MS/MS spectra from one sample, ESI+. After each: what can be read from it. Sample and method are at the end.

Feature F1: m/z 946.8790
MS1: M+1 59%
67.055 (22, C5H7+), 69.070 (26, C5H9+), 71.086 (30, C5H11+), 81.070 (36, C6H9+), 83.086 (36, C6H11+), 85.101 (22, C6H13+), 91.953 (29), 93.070 (9, C7H9+), 95.086 (49, C7H11+), 97.101 (36, C7H13+), 109.102 (37, C8H13+), 111.117 (24, C8H15+), 115.880 (6), 121.102 (18, C9H13+), 123.117 (20, C9H15+), 125.133 (10, C9H17+), 135.117 (24, C10H15+), 137.133 (17, C10H17+), 151.149 (7, C11H19+), 174.071 (6), 265.254 (20, C18H33O+), 339.291 (7, C21H39O3+), 549.493 (6, C35H65O4+), 575.500 (10), 577.522 (14, C37H69O4+), 603.536 (43, C39H71O4+), 617.569 (6, C37H77O6+), 619.558 (8), 645.576 (20), 647.600 (100, C42H79O4+), 649.613 (22, C42H81O4+), 661.610 (8, C43H81O4+), 673.613 (21, C44H81O4+), 675.623 (8), 871.949 (7)
Assignment: [M+NH4]+ of TG 57:2, C60H112O6 (rule-based lipid annotation). Sum composition; the individual chains are not resolved. It comes off at 21.8 min. Energy setting: 27.5.

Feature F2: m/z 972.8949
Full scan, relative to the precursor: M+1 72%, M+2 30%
69.070 (32, C5H9+), 71.086 (20, C5H11+), 77.075 (14), 81.070 (68, C6H9+), 83.086 (67, C6H11+), 85.101 (31, C6H13+), 91.948 (32), 91.954 (46), 95.086 (100, C7H11+), 97.102 (56, C7H13+), 109.102 (49, C8H13+), 121.102 (25, C9H13+), 123.118 (37, C9H15+), 163.149 (18, C12H19+), 265.254 (37, C18H33O+), 267.983 (19), 339.290 (15, C21H39O3+), 375.360 (18), 514.685 (17), 536.168 (16), 601.520 (41, C39H69O4+), 603.536 (62, C39H71O4+), 645.581 (30, C42H77O4+), 659.822 (20), 673.613 (85, C44H81O4+), 675.633 (70, C44H83O4+)
Assignment: [M+NH4]+ of TG 59:3, C62H114O6 (rule-based lipid annotation). Only the total of carbons and double bonds is known. It comes off at 21.8 min. Energy setting: 27.5.

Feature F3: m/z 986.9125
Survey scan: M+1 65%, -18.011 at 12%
69.070 (25, C5H9+), 71.086 (23, C5H11+), 79.055 (6, C6H7+), 81.070 (67, C6H9+), 83.086 (39, C6H11+), 85.065 (5, C5H9O+), 85.101 (22, C6H13+), 91.949 (21), 91.955 (8), 93.070 (12, C7H9+), 95.086 (81, C7H11+), 97.102 (35, C7H13+), 107.086 (14, C8H11+), 109.101 (50, C8H13+), 111.117 (17, C8H15+), 121.101 (24, C9H13+), 123.117 (23, C9H15+), 125.133 (6, C9H17+), 133.101 (5, C10H13+), 135.117 (20, C10H15+), 137.133 (11, C10H17+), 149.133 (11, C11H17+), 163.149 (9, C12H19+), 175.148 (7, C13H19+), 245.227 (9, C18H29+), 247.242 (10, C18H31+), 263.237 (16, C18H31O+), 265.252 (22, C18H33O+), 319.265 (6, C21H35O2+), 324.088 (5), 425.397 (11, C27H53O3+), 601.522 (96, C39H69O4+), 687.630 (90, C45H83O4+), 689.647 (100, C45H85O4+), 779.414 (5), 820.143 (5)
Assignment: Lipid: TG 60:3 (C63H116O6, [M+NH4]+). It comes off at 22.1 min. Energy setting: 27.5.

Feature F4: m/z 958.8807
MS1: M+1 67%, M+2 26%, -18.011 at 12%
67.055 (35, C5H7+), 69.070 (22, C5H9+), 71.086 (18, C5H11+), 79.054 (6, C6H7+), 81.070 (60, C6H9+), 83.086 (39, C6H11+), 85.102 (18, C6H13+), 91.950 (18), 93.070 (11, C7H9+), 95.086 (69, C7H11+), 97.101 (37, C7H13+), 107.086 (9, C8H11+), 109.102 (50, C8H13+), 111.117 (13, C8H15+), 121.101 (24, C9H13+), 123.117 (29, C9H15+), 125.133 (6, C9H17+), 133.102 (6, C10H13+), 135.117 (20, C10H15+), 137.133 (16, C10H17+), 149.133 (15, C11H17+), 151.149 (7, C11H19+), 161.132 (6, C12H17+), 163.149 (9, C12H19+), 245.227 (10, C18H29+), 263.237 (17, C18H31O+), 265.253 (20, C18H33O+), 323.330 (6, C22H43O+), 339.290 (9, C21H39O3+), 397.369 (7, C25H49O3+), 567.549 (6, C40H71O+), 601.520 (100, C39H69O4+), 603.532 (7, C39H71O4+), 631.565 (6, C41H75O4+), 659.600 (87, C43H79O4+), 661.615 (91, C43H81O4+)
Assignment: Level 3: TG 58:3 | C61H112O6 | [M+NH4]+. It comes off at 21.8 min. Energy setting: 27.5.

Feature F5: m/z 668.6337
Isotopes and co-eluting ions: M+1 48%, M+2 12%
57.070 (5, C4H9+), 71.086 (8, C5H11+), 81.070 (8, C6H9+), 83.086 (9, C6H11+), 85.101 (5, C6H13+), 91.952 (3), 95.086 (13, C7H11+), 97.102 (8, C7H13+), 109.102 (12, C8H13+), 111.117 (6, C8H15+), 121.102 (6, C9H13+), 123.117 (6, C9H15+), 133.102 (6, C10H13+), 135.117 (20, C10H15+), 147.117 (26, C11H15+), 149.133 (10, C11H17+), 151.149 (3), 161.133 (30, C12H17+), 163.149 (4), 165.164 (4, C12H21+), 175.148 (13, C13H19+), 179.181 (4), 189.165 (7, C14H21+), 201.165 (5, C15H21+), 203.180 (8, C15H23+), 205.196 (4, C15H25+), 215.180 (8, C16H23+), 217.196 (4, C16H25+), 229.196 (5, C17H25+), 233.227 (8, C17H29+), 243.212 (10, C18H27+), 247.242 (5, C18H31+), 257.227 (7, C19H29+), 259.243 (8, C19H31+), 287.274 (6, C21H35+), 369.353 (100, C27H45+)
Assignment: Level 3: CE 18:1 | C45H78O2 | [M+NH4]+. It comes off at 21.9 min. Energy setting: 27.5.

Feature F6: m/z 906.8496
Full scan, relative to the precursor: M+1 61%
67.054 (16, C5H7+), 69.070 (22, C5H9+), 71.086 (45, C5H11+), 81.070 (50, C6H9+), 83.086 (40, C6H11+), 85.101 (44, C6H13+), 91.952 (21), 95.086 (67, C7H11+), 97.102 (39, C7H13+), 109.102 (45, C8H13+), 111.117 (19, C8H15+), 121.102 (17, C9H13+), 123.117 (25, C9H15+), 125.133 (8, C9H17+), 135.117 (18, C10H15+), 137.133 (14, C10H17+), 141.163 (4, C10H21+), 149.133 (8, C11H17+), 151.148 (7, C11H19+), 165.165 (5, C12H21+), 183.175 (5, C12H23O+), 239.238 (11, C16H31O+), 247.244 (7, C18H31+), 265.253 (23, C18H33O+), 267.268 (14, C18H35O+), 521.458 (17, C33H61O4+), 549.491 (6, C35H65O4+), 577.519 (43, C37H69O4+), 579.537 (11, C37H71O4+), 605.553 (97, C39H73O4+), 607.567 (100, C39H75O4+), 633.584 (57, C41H77O4+), 635.598 (10, C41H79O4+), 639.016 (5), 661.613 (8, C43H81O4+), 689.644 (9, C45H85O4+)
Assignment: Lipid: TG 54:1 (C57H108O6, [M+NH4]+). Sum composition; the individual chains are not resolved. It comes off at 21.8 min. Energy setting: 27.5.

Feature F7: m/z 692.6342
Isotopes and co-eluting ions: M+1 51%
57.070 (4), 69.070 (4), 71.086 (7, C5H11+), 81.070 (7, C6H9+), 83.086 (9, C6H11+), 85.102 (4, C6H13+), 91.860 (4), 91.951 (8), 95.086 (11, C7H11+), 97.102 (7, C7H13+), 109.102 (13, C8H13+), 111.117 (7, C8H15+), 121.102 (11, C9H13+), 123.117 (6, C9H15+), 133.102 (5, C10H13+), 135.117 (20, C10H15+), 147.117 (27, C11H15+), 149.133 (8, C11H17+), 161.133 (31, C12H17+), 165.166 (5, C12H21+), 175.149 (8, C13H19+), 179.180 (5, C13H23+), 189.165 (6, C14H21+), 203.181 (9, C15H23+), 215.180 (9, C16H23+), 233.229 (8, C17H29+), 243.211 (8, C18H27+), 257.229 (5, C19H29+), 273.261 (4, C20H33+), 287.275 (7, C21H35+), 369.353 (100, C27H45+)
Assignment: [M+NH4]+ of CE 20:3, C47H78O2 (rule-based lipid annotation). It comes off at 21.8 min. Energy setting: 27.5.

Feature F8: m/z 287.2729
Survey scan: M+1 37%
57.070 (5, C4H9+), 67.055 (3, C5H7+), 69.070 (4, C5H9+), 71.086 (4, C5H11+), 81.070 (10, C6H9+), 83.086 (6, C6H11+), 85.101 (2, C6H13+), 91.055 (1, C7H7+), 93.070 (5, C7H9+), 95.086 (16, C7H11+), 97.102 (4, C7H13+), 105.070 (6, C8H9+), 107.086 (7, C8H11+), 109.102 (12, C8H13+), 111.117 (2, C8H15+), 119.086 (6, C9H11+), 121.102 (9, C9H13+), 123.117 (6, C9H15+), 133.102 (12, C10H13+), 135.117 (19, C10H15+), 137.133 (2, C10H17+), 147.117 (16, C11H15+), 149.133 (6, C11H17+), 161.133 (17, C12H17+), 163.149 (2, C12H19+), 165.164 (2, C12H21+), 175.149 (23, C13H19+), 177.164 (3, C13H21+), 179.180 (2, C13H23+), 189.164 (9, C14H21+ (loss of C7H14)), 191.180 (6, C14H23+ (loss of C7H12)), 203.180 (6, C15H23+ (loss of C6H12)), 205.196 (5, C15H25+ (loss of C6H10)), 217.196 (4, C16H25+ (loss of C5H10)), 231.211 (5, C17H27+ (loss of C4H8)), 287.274 (100, C21H35+ precursor)
Assignment: Composition C21H35+; not identified further. Confidence 0.99. It comes off at 21.9 min. Energy setting: 27.5.

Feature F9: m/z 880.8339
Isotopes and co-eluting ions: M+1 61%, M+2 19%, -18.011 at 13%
67.055 (10, C5H7+), 69.070 (15, C5H9+), 71.086 (45, C5H11+), 81.070 (29, C6H9+), 83.086 (24, C6H11+), 85.102 (36, C6H13+), 91.950 (7), 95.086 (46, C7H11+), 97.102 (24, C7H13+), 99.117 (6, C7H15+), 109.102 (34, C8H13+), 111.117 (15, C8H15+), 123.117 (20, C9H15+), 125.133 (5, C9H17+), 137.133 (10, C10H17+), 151.149 (6, C11H19+), 183.175 (5, C12H23O+), 211.207 (4, C14H27O+), 239.238 (16, C16H31O+), 267.269 (10, C18H35O+), 341.306 (3), 467.410 (5, C29H55O4+), 495.444 (15, C31H59O4+), 523.473 (10, C33H63O4+), 551.506 (25, C35H67O4+), 579.537 (100, C37H71O4+), 579.631 (3), 607.568 (94, C39H75O4+), 607.669 (4), 635.599 (14, C41H79O4+), 663.625 (15, C43H83O4+)
Assignment: [M+NH4]+ of TG 52:0, C55H106O6 (rule-based lipid annotation). It comes off at 21.8 min. Energy setting: 27.5.

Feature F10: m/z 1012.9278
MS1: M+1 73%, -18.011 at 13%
81.070 (50, C6H9+), 83.086 (19, C6H11+), 91.948 (26), 91.953 (31), 93.070 (19, C7H9+), 95.086 (32, C7H11+), 97.102 (27, C7H13+), 109.101 (20, C8H13+), 121.101 (16, C9H13+), 123.118 (28, C9H15+), 174.794 (12), 186.020 (14), 296.988 (13), 475.867 (14), 599.505 (75, C39H67O4+), 715.660 (100, C47H87O4+)
Assignment: Level 3: TG 62:4 | C65H118O6 | [M+NH4]+. It comes off at 22.1 min. Energy setting: 27.5.

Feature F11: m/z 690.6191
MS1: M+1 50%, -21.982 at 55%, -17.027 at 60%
57.070 (8, C4H9+), 59.990 (7), 71.086 (11, C5H11+), 81.070 (11, C6H9+), 91.949 (22), 91.955 (17), 95.086 (7, C7H11+), 111.118 (9, C8H15+), 123.118 (9, C9H15+), 135.117 (14, C10H15+), 137.134 (7, C10H17+), 143.016 (7), 147.118 (20, C11H15+), 149.133 (13, C11H17+), 160.865 (7), 161.133 (22, C12H17+), 175.149 (15, C13H19+), 192.202 (8), 206.903 (7), 243.211 (11, C18H27+), 259.242 (8, C19H31+), 344.197 (7), 350.231 (7), 369.353 (100, C27H45+), 500.408 (9), 566.846 (9), 676.938 (11)
Assignment: CE 20:4, C47H76O2, [M+NH4]+; cholesteryl ester by its class-specific fragments. It comes off at 22.2 min. Energy setting: 27.5.

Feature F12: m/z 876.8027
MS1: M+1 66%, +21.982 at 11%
67.055 (11, C5H7+), 69.070 (20, C5H9+), 71.086 (16, C5H11+), 81.070 (20, C6H9+), 83.086 (25, C6H11+), 85.101 (15, C6H13+), 91.952 (33), 95.086 (35, C7H11+), 97.102 (19, C7H13+), 109.102 (20, C8H13+), 111.117 (9, C8H15+), 121.102 (13, C9H13+), 123.117 (13, C9H15+), 125.133 (6, C9H17+), 128.038 (5), 135.117 (12, C10H15+), 137.133 (5, C10H17+), 151.149 (5, C11H19+), 165.165 (5, C12H21+), 191.200 (5), 239.238 (10, C16H31O+), 247.243 (6, C18H31+), 265.254 (27, C18H33O+), 379.665 (5), 478.938 (5), 575.509 (7, C37H67O4+), 577.520 (100, C37H69O4+), 603.536 (52, C39H71O4+), 682.982 (5)
Assignment: Level 3: TG 52:2 | C55H102O6 | [M+NH4]+. It comes off at 22.1 min. Energy setting: 27.5.

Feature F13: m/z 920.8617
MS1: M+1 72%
67.055 (18, C5H7+), 69.070 (34, C5H9+), 71.086 (65, C5H11+), 81.070 (58, C6H9+), 83.086 (54, C6H11+), 85.102 (53, C6H13+), 91.948 (20), 91.954 (20), 95.086 (100, C7H11+), 97.101 (45, C7H13+), 109.102 (52, C8H13+), 111.117 (28, C8H15+), 121.102 (20, C9H13+), 123.117 (35, C9H15+), 125.133 (17, C9H17+), 151.149 (11, C11H19+), 169.924 (11), 183.176 (12, C12H23O+), 265.256 (19, C18H33O+), 521.457 (15, C33H61O4+), 522.332 (11), 535.471 (12, C34H63O4+), 549.488 (19, C35H65O4+), 551.509 (14, C35H67O4+), 577.523 (65, C37H69O4+), 605.548 (19, C39H73O4+), 619.568 (17, C40H75O4+), 621.584 (83, C40H77O4+), 647.593 (64), 649.612 (33, C42H81O4+), 675.629 (17, C44H83O4+), 703.654 (12)
Assignment: Level 3: TG 55:1 | C58H110O6 | [M+NH4]+. It comes off at 21.9 min. Energy setting: 27.5.

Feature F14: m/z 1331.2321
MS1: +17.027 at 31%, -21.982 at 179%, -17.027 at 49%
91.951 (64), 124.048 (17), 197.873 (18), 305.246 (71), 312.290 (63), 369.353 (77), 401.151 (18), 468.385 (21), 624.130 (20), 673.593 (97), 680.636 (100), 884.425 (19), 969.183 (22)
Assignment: No confident match or formula. It comes off at 22.1 min. Energy setting: 27.5.

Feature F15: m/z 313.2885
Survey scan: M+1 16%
57.070 (3, C4H9+), 69.070 (2, C5H9+), 71.086 (3, C5H11+), 81.070 (6, C6H9+), 83.086 (3, C6H11+), 91.953 (3), 95.086 (9, C7H11+), 97.102 (2, C7H13+), 105.070 (3, C8H9+), 107.086 (5, C8H11+), 109.102 (7, C8H13+), 119.086 (4, C9H11+), 121.102 (5, C9H13+), 123.117 (3, C9H15+), 131.086 (4, C10H11+), 133.102 (7, C10H13+), 135.117 (8, C10H15+), 145.102 (7, C11H13+), 147.117 (6, C11H15+), 149.133 (5, C11H17+), 159.117 (10, C12H15+), 161.133 (5, C12H17+), 163.149 (3, C12H19+), 173.133 (6, C13H17+), 175.148 (4, C13H19+), 187.149 (10, C14H19+), 189.165 (3, C14H21+), 201.164 (10, C15H21+), 203.180 (4, C15H23+), 215.180 (3, C16H23+ (loss of C7H14)), 217.196 (5, C16H25+ (loss of C7H12)), 229.196 (4, C17H25+ (loss of C6H12)), 231.211 (3, C17H27+ (loss of C6H10)), 243.212 (2, C18H27+ (loss of C5H10)), 257.227 (4, C19H29+ (loss of C4H8)), 313.290 (100, C23H37+ precursor)
Assignment: Composition C23H37+; not identified further. Confidence 0.90. It comes off at 21.9 min. Energy setting: 27.5.

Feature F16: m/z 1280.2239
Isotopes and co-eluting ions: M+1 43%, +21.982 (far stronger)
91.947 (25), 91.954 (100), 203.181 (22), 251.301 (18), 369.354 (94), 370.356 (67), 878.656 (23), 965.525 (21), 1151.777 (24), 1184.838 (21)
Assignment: Unknown. It comes off at 21.9 min. Energy setting: 27.5.

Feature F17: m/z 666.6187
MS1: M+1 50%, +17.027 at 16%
57.071 (6, C4H9+), 71.086 (5, C5H11+), 81.070 (9, C6H9+), 83.086 (5, C6H11+), 85.101 (5, C6H13+), 91.953 (5), 95.086 (11, C7H11+), 97.102 (6, C7H13+), 107.086 (4), 109.102 (11, C8H13+), 111.118 (6, C8H15+), 121.102 (4, C9H13+), 123.118 (8, C9H15+), 125.133 (4), 133.102 (4), 135.117 (15, C10H15+), 137.133 (4), 147.117 (22, C11H15+), 149.133 (11, C11H17+), 161.133 (27, C12H17+), 165.165 (4), 175.148 (10, C13H19+), 189.164 (9, C14H21+), 193.196 (4), 201.164 (5, C15H21+), 203.181 (7, C15H23+), 215.180 (9, C16H23+), 219.212 (4, C16H27+), 229.196 (4, C17H25+), 233.228 (8, C17H29+), 243.212 (9, C18H27+), 247.244 (3), 257.228 (8, C19H29+), 259.243 (7, C19H31+), 287.276 (6, C21H35+), 369.353 (100, C27H45+)
Assignment: Lipid: CE 18:2 (C45H76O2, [M+NH4]+). It comes off at 21.9 min. Energy setting: 27.5.

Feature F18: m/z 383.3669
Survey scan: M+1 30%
57.070 (7, C4H9+), 71.086 (8, C5H11+), 81.070 (16, C6H9+), 83.086 (8, C6H11+), 85.102 (5, C6H13+), 91.951 (6), 95.086 (17, C7H11+), 97.102 (11, C7H13+), 107.086 (6, C8H11+), 109.102 (17, C8H13+), 111.117 (5, C8H15+), 119.086 (6, C9H11+), 121.101 (7, C9H13+), 123.117 (8, C9H15+), 133.101 (8, C10H13+), 135.117 (21, C10H15+), 137.133 (5, C10H17+), 147.117 (30, C11H15+), 149.133 (13, C11H17+), 161.133 (26, C12H17+), 163.149 (6, C12H19+), 175.149 (14, C13H19+), 187.149 (4, C14H19+), 189.165 (7, C14H21+), 201.165 (5, C15H21+), 203.180 (8, C15H23+), 215.180 (12, C16H23+), 217.196 (5, C16H25+), 229.196 (5, C17H25+), 243.212 (11, C18H27+), 247.243 (4, C18H31+), 257.228 (5, C19H29+), 273.258 (5, C20H33+), 287.275 (5, C21H35+ (loss of C7H12)), 301.291 (6, C22H37+ (loss of C6H10)), 383.369 (100, C28H47+ precursor)
Assignment: Composition C28H47+; not identified further. Likely class: Steroids and steroid derivatives. Confidence 1.00. It comes off at 21.8 min. Energy setting: 27.5.
Candidates, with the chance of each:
  Campesterol, CC(C)C(C)CCC(C)C1CCC2C3CC=C4CC(O)CCC4(C)C3CCC12C as [M+H-H2O]+: 26%
  6alpha-hydroxycampestanol, CC(C)C(C)CCC(C)C1CCC2C3CC(O)C4CC(O)CCC4(C)C3CCC12C as [M+H-2H2O]+: 4%
  something else: 70%

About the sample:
Acquired on: Thermo Q Exactive Orbitrap
Run type: pooled QC
Sample metadata: material: Blood (plasma); chromatography: Reversed phase; Thermo Acclaim C30 (150 x 2.1mm,3um)
Study: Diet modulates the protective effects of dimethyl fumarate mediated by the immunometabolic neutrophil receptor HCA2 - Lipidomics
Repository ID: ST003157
